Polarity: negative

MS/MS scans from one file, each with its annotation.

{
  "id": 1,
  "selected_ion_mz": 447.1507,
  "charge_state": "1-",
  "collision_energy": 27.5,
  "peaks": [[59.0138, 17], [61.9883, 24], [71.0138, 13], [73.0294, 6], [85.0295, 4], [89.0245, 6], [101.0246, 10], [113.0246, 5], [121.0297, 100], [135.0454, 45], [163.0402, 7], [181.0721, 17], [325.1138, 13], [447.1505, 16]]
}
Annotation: Composition C19H27O12-; not identified further. Class: Fatty Acyls.
Fragment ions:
447.1505 C19H27O12- (precursor)
325.1138 C12H21O10-
181.0721 C6H13O6-
163.0402 C9H7O3-
135.0454 C8H7O2-
121.0297 C7H5O2-
113.0246 C5H5O3-
101.0246 C4H5O3-
89.0245 C3H5O3-
85.0295 C4H5O2-
73.0294 C3H5O2-
71.0138 C3H3O2-
59.0138 C2H3O2-

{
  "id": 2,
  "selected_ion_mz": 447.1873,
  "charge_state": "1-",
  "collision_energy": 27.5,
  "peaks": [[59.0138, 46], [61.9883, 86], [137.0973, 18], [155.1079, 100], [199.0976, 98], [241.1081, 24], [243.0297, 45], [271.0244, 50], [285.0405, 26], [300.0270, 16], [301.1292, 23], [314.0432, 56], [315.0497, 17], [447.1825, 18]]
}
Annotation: Composition C20H31O11-; not identified further.
Fragment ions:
447.1825 C20H31O11- (precursor)
301.1292 C14H21O7-
243.0297 C13H7O5-
241.1081 C12H17O5-
199.0976 C10H15O4-
155.1079 C9H15O2-
137.0973 C9H13O-
59.0138 C2H3O2-

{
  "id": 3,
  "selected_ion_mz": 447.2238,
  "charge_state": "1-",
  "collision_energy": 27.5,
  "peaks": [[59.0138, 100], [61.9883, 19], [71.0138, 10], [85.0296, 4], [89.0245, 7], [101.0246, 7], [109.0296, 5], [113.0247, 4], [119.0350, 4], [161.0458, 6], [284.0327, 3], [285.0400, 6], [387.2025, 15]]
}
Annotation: Composition C21H35O10-; not identified further. Class: Prenol lipids.
Fragment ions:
387.2025 C19H31O8- (C2H4O2 lost)
161.0458 C6H9O5-
113.0247 C5H5O3-
109.0296 C6H5O2-
101.0246 C4H5O3-
89.0245 C3H5O3-
71.0138 C3H3O2-
59.0138 C2H3O2-

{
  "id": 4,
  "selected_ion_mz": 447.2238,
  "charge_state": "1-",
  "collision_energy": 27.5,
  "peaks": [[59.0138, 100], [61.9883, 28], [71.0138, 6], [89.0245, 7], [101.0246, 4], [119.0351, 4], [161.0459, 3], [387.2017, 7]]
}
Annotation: Composition C21H35O10-; not identified further. Class: Prenol lipids.
Fragment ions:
387.2017 C19H31O8- (C2H4O2 lost)
89.0245 C3H5O3-
71.0138 C3H3O2-
59.0138 C2H3O2-

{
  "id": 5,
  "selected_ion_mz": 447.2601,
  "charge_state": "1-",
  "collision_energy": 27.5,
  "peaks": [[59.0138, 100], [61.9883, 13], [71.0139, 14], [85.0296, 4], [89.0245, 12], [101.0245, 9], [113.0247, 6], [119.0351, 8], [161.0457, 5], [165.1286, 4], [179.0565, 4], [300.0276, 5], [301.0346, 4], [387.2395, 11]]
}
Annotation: Composition C22H39O9-; not identified further.
Fragment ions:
387.2395 C20H35O7- (C2H4O2 lost)
161.0457 C6H9O5-
119.0351 C4H7O4-
113.0247 C5H5O3-
101.0245 C4H5O3-
89.0245 C3H5O3-
85.0296 C4H5O2-
71.0139 C3H3O2-
59.0138 C2H3O2-

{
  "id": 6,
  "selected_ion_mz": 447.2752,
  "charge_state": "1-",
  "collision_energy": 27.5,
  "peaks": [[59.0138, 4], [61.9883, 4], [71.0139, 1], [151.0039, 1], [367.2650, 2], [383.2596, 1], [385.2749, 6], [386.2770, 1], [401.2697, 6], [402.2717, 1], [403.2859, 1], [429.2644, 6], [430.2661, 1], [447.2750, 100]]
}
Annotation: Composition C26H39O6-; not identified further.
Fragment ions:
447.2750 C26H39O6- (precursor)
429.2644 C26H37O5- (H2O lost)
403.2859 C25H39O4- (CO2 lost)
401.2697 C25H37O4- (CH2O2 lost)
385.2749 C25H37O3- (CH2O3 lost)
383.2596 C25H35O3- (CH2O2 + H2O lost)
367.2650 C25H35O2- (CH4O4 lost)
71.0139 C3H3O2-
59.0138 C2H3O2-

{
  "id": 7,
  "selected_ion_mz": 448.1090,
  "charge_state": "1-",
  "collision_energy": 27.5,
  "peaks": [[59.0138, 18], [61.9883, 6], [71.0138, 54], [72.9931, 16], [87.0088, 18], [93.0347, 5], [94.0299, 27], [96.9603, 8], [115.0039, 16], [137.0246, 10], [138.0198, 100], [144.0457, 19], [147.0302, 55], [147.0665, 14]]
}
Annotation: Best ion formula, uncertain: C17H22NO13-.
Fragment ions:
147.0665 C6H11O4-
147.0302 C5H7O5-
144.0457 C9H6NO-
138.0198 C6H4NO3-
137.0246 C7H5O3-
115.0039 C4H3O4-
94.0299 C5H4NO-
93.0347 C6H5O-
87.0088 C3H3O3-
72.9931 C2HO3-
71.0138 C3H3O2-
59.0138 C2H3O2-
Candidates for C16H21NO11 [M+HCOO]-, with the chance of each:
0.21 O=[N+]([O-])c1ccc(OC2OCC(OC3OCC(O)C(O)C3O)C(O)C2O)cc1
0.79 not listed

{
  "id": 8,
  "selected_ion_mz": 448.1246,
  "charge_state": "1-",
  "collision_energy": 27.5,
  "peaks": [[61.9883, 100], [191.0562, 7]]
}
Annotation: Level 4: C21H22NO10-.
Fragment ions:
191.0562 C7H11O6-

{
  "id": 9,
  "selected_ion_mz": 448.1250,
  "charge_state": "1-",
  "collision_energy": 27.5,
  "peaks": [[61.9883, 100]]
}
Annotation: The ion is best explained as C21H22NO10-.

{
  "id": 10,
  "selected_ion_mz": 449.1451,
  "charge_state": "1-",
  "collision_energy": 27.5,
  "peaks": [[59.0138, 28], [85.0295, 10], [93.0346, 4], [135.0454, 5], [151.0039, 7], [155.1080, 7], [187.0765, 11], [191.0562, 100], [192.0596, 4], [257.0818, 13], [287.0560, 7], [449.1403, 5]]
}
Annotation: Likely formula C22H26O10 ([M-H]-, ion C22H25O10-).
Fragment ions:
287.0560 C15H11O6-
257.0818 C15H13O4-
191.0562 C7H11O6-
187.0765 C12H11O2-
155.1080 C9H15O2-
135.0454 C8H7O2-
93.0346 C6H5O-
85.0295 C4H5O2-
59.0138 C2H3O2-

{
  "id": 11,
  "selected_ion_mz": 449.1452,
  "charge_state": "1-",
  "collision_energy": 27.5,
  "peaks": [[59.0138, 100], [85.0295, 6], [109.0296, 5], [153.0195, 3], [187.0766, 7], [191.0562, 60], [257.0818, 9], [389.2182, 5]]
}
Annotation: Likely formula C22H26O10 ([M-H]-, ion C22H25O10-).
Fragment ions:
257.0818 C15H13O4-
191.0562 C7H11O6-
187.0766 C12H11O2-
109.0296 C6H5O2-
85.0295 C4H5O2-
59.0138 C2H3O2-

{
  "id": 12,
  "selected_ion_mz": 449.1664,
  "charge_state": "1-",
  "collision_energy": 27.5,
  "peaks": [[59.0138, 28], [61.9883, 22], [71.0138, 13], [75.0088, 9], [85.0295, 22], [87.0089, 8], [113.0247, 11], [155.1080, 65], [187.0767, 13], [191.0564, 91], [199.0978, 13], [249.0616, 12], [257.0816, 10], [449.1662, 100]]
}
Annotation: Composition C19H29O12-; not identified further.
Fragment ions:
449.1662 C19H29O12- (precursor)
249.0616 C9H13O8-
199.0978 C10H15O4-
191.0564 C7H11O6-
187.0767 C12H11O2-
155.1080 C9H15O2-
113.0247 C5H5O3-
87.0089 C3H3O3-
85.0295 C4H5O2-
75.0088 C2H3O3-
71.0138 C3H3O2-
59.0138 C2H3O2-

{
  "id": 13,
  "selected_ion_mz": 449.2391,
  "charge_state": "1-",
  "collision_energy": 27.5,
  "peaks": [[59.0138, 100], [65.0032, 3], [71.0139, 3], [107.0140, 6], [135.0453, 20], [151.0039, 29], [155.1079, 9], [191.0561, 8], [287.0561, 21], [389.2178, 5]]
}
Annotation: Composition C21H37O10-; not identified further.
Fragment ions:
389.2178 C19H33O8- (C2H4O2 lost)
191.0561 C7H11O6-
155.1079 C9H15O2-
135.0453 C8H7O2-
59.0138 C2H3O2-

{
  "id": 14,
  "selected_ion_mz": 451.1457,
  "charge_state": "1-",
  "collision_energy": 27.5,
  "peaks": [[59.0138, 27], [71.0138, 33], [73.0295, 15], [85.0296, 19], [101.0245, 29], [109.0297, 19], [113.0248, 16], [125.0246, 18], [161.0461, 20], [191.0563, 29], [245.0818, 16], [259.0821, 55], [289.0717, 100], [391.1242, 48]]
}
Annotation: Best ion formula, uncertain: C18H27O13-.
Fragment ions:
391.1242 C16H23O11- (C2H4O2 lost)
289.0717 C15H13O6-
259.0821 C11H15O7-
245.0818 C14H13O4-
191.0563 C7H11O6-
161.0461 C6H9O5-
125.0246 C6H5O3-
113.0248 C5H5O3-
109.0297 C6H5O2-
101.0245 C4H5O3-
85.0296 C4H5O2-
73.0295 C3H5O2-
71.0138 C3H3O2-
59.0138 C2H3O2-

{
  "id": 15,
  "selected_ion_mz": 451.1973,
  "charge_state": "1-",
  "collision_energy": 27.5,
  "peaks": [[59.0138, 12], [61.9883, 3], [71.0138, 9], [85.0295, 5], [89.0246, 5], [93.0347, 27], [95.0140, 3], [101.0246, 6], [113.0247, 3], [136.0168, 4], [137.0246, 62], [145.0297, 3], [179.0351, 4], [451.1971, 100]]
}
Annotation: Likely formula C23H32O9 ([M-H]-, ion C23H31O9-).
Fragment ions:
451.1971 C23H31O9- (precursor)
179.0351 C9H7O4-
145.0297 C9H5O2-
137.0246 C7H5O3-
113.0247 C5H5O3-
101.0246 C4H5O3-
95.0140 C5H3O2-
93.0347 C6H5O-
89.0246 C3H5O3-
85.0295 C4H5O2-
71.0138 C3H3O2-
59.0138 C2H3O2-

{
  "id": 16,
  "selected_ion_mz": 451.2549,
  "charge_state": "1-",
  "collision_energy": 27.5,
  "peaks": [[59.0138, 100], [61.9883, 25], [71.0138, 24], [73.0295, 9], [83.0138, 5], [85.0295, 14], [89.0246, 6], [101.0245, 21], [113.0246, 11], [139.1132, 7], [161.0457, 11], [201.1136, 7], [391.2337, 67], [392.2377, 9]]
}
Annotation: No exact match. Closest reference: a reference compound, CC(O)CCC1C(COC2OC(CO)C(O)C(O)C2O)CC(O)CC1(C)C ([M+HCOO]- 437.2392), shifted by +14.0157 (+CH2). 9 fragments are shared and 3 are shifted. So [M+HCOO]- of C20H38O8. Probably one more CH2 (methylated form or homolog); the site is not known. Treat the relationship as a lead only.
Fragment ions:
391.2337 C19H35O8- (C2H4O2 lost)
161.0457 C6H9O5-
113.0246 C5H5O3-
101.0245 C4H5O3-
89.0246 C3H5O3-
85.0295 C4H5O2-
83.0138 C4H3O2-
73.0295 C3H5O2-
71.0138 C3H3O2-
59.0138 C2H3O2-

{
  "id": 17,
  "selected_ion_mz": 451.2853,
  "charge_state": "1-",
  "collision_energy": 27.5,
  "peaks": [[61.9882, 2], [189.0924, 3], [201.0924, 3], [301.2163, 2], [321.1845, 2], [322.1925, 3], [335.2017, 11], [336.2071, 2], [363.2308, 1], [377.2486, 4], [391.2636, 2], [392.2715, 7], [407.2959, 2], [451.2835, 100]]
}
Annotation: Composition C29H39O4-; not identified further.
Fragment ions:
451.2835 C29H39O4- (precursor)
407.2959 C28H39O2- (CO2 lost)
392.2715 C27H36O2-•
391.2636 C27H35O2- (C2H4O2 lost)
377.2486 C26H33O2- (C3H6O2 lost)
335.2017 C23H27O2-
201.0924 C13H13O2-
189.0924 C12H13O2-

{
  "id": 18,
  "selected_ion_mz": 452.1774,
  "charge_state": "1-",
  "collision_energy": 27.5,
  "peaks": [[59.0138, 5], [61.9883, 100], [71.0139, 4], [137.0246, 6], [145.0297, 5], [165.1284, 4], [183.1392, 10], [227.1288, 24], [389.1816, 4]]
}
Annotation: The ion is best explained as C18H30NO12-.
Fragment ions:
227.1288 C12H19O4-
183.1392 C11H19O2-
145.0297 C9H5O2-
137.0246 C7H5O3-
59.0138 C2H3O2-

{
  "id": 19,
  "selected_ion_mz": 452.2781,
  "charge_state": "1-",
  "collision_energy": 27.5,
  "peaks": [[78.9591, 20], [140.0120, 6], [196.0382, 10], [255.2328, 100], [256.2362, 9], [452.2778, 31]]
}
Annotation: [M-H]- of LPE 16:0, C21H44NO7P (rule-based lipid annotation).
Fragment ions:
452.2778 C21H43NO7P- (precursor)
255.2328 C16H31O2-
196.0382 C5H11NO5P-
140.0120 C2H7NO4P-
78.9591 O3P-

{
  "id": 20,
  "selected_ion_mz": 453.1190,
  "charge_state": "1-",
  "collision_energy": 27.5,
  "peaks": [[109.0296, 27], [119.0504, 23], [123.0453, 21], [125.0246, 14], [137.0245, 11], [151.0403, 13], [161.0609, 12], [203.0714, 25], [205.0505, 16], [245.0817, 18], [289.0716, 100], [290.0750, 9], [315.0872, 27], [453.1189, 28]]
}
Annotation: Likely formula C24H22O9 ([M-H]-, ion C24H21O9-).
Fragment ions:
453.1189 C24H21O9- (precursor)
315.0872 C17H15O6-
289.0716 C15H13O6-
245.0817 C14H13O4-
205.0505 C11H9O4-
203.0714 C12H11O3-
161.0609 C10H9O2-
151.0403 C8H7O3-
137.0245 C7H5O3-
125.0246 C6H5O3-
123.0453 C7H7O2-
119.0504 C8H7O-
109.0296 C6H5O2-

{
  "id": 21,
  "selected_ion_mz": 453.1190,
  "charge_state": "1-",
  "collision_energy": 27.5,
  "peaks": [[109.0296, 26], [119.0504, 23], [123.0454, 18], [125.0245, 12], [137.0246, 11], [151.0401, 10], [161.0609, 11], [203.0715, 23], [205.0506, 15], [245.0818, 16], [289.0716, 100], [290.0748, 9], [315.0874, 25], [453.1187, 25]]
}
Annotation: Likely formula C24H22O9 ([M-H]-, ion C24H21O9-).
Fragment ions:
453.1187 C24H21O9- (precursor)
315.0874 C17H15O6-
289.0716 C15H13O6-
245.0818 C14H13O4-
205.0506 C11H9O4-
203.0715 C12H11O3-
161.0609 C10H9O2-
151.0401 C8H7O3-
137.0246 C7H5O3-
125.0245 C6H5O3-
123.0454 C7H7O2-
119.0504 C8H7O-
109.0296 C6H5O2-

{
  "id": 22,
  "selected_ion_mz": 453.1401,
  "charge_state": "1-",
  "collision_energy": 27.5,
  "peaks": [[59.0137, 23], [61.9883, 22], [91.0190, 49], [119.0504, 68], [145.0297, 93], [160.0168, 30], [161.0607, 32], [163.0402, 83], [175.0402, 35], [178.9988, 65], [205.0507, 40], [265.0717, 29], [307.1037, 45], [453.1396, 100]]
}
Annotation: Composition C21H25O11-; not identified further.
Fragment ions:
453.1396 C21H25O11- (precursor)
307.1037 C12H19O9-
265.0717 C13H13O6-
205.0507 C11H9O4-
175.0402 C10H7O3-
163.0402 C9H7O3-
161.0607 C10H9O2-
145.0297 C9H5O2-
119.0504 C8H7O-
59.0137 C2H3O2-

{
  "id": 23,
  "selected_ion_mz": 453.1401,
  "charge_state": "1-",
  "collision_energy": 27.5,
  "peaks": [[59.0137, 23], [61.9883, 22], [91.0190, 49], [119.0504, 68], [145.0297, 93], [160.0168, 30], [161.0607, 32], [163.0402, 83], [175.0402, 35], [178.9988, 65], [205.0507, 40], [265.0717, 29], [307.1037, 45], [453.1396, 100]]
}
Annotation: Composition C21H25O11-; not identified further.
Fragment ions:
453.1396 C21H25O11- (precursor)
307.1037 C12H19O9-
265.0717 C13H13O6-
205.0507 C11H9O4-
175.0402 C10H7O3-
163.0402 C9H7O3-
161.0607 C10H9O2-
145.0297 C9H5O2-
119.0504 C8H7O-
59.0137 C2H3O2-

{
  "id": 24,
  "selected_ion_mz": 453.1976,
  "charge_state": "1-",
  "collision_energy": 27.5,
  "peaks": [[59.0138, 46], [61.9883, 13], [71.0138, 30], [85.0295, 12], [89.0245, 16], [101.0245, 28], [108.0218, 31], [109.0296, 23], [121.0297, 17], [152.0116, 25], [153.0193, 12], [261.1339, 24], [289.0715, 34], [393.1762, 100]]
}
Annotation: Composition C19H33O12-; not identified further.
Fragment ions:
393.1762 C17H29O10- (C2H4O2 lost)
261.1339 C12H21O6-
153.0193 C7H5O4-
152.0116 C7H4O4-•
121.0297 C7H5O2-
109.0296 C6H5O2-
108.0218 C6H4O2-•
101.0245 C4H5O3-
89.0245 C3H5O3-
85.0295 C4H5O2-
71.0138 C3H3O2-
59.0138 C2H3O2-

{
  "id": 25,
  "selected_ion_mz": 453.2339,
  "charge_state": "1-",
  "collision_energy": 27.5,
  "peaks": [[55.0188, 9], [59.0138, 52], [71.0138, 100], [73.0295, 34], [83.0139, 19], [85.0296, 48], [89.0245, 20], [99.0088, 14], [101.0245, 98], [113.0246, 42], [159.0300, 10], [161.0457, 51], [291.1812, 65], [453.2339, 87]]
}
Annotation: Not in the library, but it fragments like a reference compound (CC(C)CCC(O)CCOC1OC(CO)C(O)C(O)C1OC1OC(CO)C(O)C(O)C1O) offset by -15.9949 = -O. (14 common, 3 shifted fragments) Ion C20H37O11-, neutral C20H38O11. Likely change: one oxygen fewer (a deoxy form).
Fragment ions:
453.2339 C20H37O11- (precursor)
291.1812 C14H27O6-
161.0457 C6H9O5-
159.0300 C6H7O5-
113.0246 C5H5O3-
101.0245 C4H5O3-
99.0088 C4H3O3-
89.0245 C3H5O3-
85.0296 C4H5O2-
83.0139 C4H3O2-
73.0295 C3H5O2-
71.0138 C3H3O2-
59.0138 C2H3O2-
55.0188 C3H3O-

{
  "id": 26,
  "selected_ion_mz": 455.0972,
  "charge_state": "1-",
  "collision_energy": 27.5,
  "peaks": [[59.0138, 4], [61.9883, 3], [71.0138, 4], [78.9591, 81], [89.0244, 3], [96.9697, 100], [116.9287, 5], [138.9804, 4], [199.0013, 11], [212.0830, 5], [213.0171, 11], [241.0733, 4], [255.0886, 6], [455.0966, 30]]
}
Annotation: C17H21N4O9P, seen as [M-H]-. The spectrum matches flavin mononucleotide, Cc1cc2nc3c(=O)[nH]c(=O)nc-3n(CC(O)C(O)C(O)COP(=O)(O)O)c2cc1C (MSI level 2). Compound class: Flavin nucleotides.
Fragment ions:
455.0966 C17H20N4O9P- (precursor)
241.0733 C12H9N4O2- (*n1c2nc(=O)[nH]c(=O)c-2nc2cc(C)c(C)cc21)
213.0171 C5H10O7P- (*CC(O)C(O)C(O)COP(=O)(O)O)
212.0830 C12H10N3O-
199.0013 C4H8O7P- (*C(O)C(O)C(O)COP(=O)(O)O)
138.9804 C2H4O5P-
96.9697 H2O4P- dihydrogen phosphate
78.9591 O3P- metaphosphate

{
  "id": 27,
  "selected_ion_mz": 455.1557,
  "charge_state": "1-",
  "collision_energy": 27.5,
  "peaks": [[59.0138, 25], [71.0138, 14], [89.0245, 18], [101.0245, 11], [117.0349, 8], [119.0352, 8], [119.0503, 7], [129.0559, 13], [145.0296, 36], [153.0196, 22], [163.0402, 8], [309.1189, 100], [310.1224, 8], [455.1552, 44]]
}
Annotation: Composition C21H27O11-; not identified further.
Fragment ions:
455.1552 C21H27O11- (precursor)
309.1189 C12H21O9-
163.0402 C9H7O3-
153.0196 C7H5O4-
145.0296 C9H5O2-
129.0559 C6H9O3-
119.0503 C8H7O-
119.0352 C4H7O4-
117.0349 C8H5O-
101.0245 C4H5O3-
89.0245 C3H5O3-
71.0138 C3H3O2-
59.0138 C2H3O2-

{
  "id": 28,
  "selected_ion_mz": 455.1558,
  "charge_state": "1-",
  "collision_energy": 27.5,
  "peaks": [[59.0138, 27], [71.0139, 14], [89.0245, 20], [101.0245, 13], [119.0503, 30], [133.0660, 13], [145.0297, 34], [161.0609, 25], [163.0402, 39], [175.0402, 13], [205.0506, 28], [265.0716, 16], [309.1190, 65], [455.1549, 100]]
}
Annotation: Likely formula C21H28O11 ([M-H]-, ion C21H27O11-).
Fragment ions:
455.1549 C21H27O11- (precursor)
309.1190 C12H21O9-
265.0716 C13H13O6-
205.0506 C11H9O4-
175.0402 C10H7O3-
163.0402 C9H7O3-
161.0609 C10H9O2-
145.0297 C9H5O2-
133.0660 C9H9O-
119.0503 C8H7O-
101.0245 C4H5O3-
89.0245 C3H5O3-
71.0139 C3H3O2-
59.0138 C2H3O2-

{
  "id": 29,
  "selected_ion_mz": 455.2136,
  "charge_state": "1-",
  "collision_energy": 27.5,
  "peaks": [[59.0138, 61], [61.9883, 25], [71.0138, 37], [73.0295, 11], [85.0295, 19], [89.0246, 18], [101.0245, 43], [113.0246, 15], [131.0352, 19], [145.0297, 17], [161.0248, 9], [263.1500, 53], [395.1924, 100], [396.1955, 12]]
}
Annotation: Composition C19H35O12-; not identified further.
Fragment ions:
395.1924 C17H31O10- (C2H4O2 lost)
263.1500 C12H23O6-
161.0248 C9H5O3-
145.0297 C9H5O2-
131.0352 C5H7O4-
113.0246 C5H5O3-
101.0245 C4H5O3-
89.0246 C3H5O3-
85.0295 C4H5O2-
73.0295 C3H5O2-
71.0138 C3H3O2-
59.0138 C2H3O2-

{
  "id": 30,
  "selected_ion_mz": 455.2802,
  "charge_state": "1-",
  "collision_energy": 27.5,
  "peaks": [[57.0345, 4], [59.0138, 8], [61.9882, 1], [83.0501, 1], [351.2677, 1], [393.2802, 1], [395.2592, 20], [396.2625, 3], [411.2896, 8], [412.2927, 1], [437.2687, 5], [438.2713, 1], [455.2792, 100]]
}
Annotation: Composition C28H39O5-; not identified further.
Fragment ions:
455.2792 C28H39O5- (precursor)
437.2687 C28H37O4- (H2O lost)
411.2896 C27H39O3- (CO2 lost)
395.2592 C26H35O3- (C2H4O2 lost)
59.0138 C2H3O2-
57.0345 C3H5O-
